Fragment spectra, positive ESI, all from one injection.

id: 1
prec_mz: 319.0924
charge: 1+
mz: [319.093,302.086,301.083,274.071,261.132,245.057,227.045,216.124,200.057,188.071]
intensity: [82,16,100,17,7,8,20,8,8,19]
label: ["C15H15N2O6+ (precursor)",null,"C15H13N2O5+ loss of H2O","C14H12NO5+ loss of CH3NO",null,"C12H9N2O4+ loss of C3H6O2","C12H7N2O3+ loss of C3H8O3",null,null,"C11H10NO2+"]
ID: Likely formula C15H14N2O6 ([M+H]+, ion C15H15N2O6+). Estimated probability 0.81. RT 5.8 min.
Ranked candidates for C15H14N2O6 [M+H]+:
  0.19 CC(=O)c1c(O)oc(=O)c(C(C)=Nc2ccc(O)c(N)c2)c1O
  0.81 other

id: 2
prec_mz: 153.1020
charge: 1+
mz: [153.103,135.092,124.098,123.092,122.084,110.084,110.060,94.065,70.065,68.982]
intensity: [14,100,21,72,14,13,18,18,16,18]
label: ["C8H13N2O+ (precursor)","C8H11N2+ loss of H2O",null,"C7H11N2+ loss of CH2O","C7H10N2+•",null,"C6H8NO+ loss of C2H5N","C6H8N+ loss of C2H5NO","C4H8N+ loss of C4H5NO",null]
ID: Tentative composition C8H13N2O+. Estimated probability 0.89. RT 5.8 min.

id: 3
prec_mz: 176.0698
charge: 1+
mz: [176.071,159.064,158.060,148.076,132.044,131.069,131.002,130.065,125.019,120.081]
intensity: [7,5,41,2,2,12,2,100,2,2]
label: ["C10H10NO2+ (precursor)",null,"C10H8NO+ loss of H2O",null,null,null,null,"C9H8N+ loss of CH2O2",null,null]
ID: Likely formula C10H9NO2 ([M+H]+, ion C10H10NO2+). Estimated probability 0.93. RT 5.8 min.

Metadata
MS platform: maXis
Preparation in this study: Cultures grown in DMBgly, KsB, MM9 or R4 media; extracts analysed by LC-MS/MS on a maXis qTOF.
Study design: Paired omics dataset of Pseudomonas, Streptomyces and Nocardia strains grown in different media, with medium controls and blanks. Metabolites were profiled by LC-MS for molecular networking.
This injection: medium: DMBgly; run type: medium control
Project: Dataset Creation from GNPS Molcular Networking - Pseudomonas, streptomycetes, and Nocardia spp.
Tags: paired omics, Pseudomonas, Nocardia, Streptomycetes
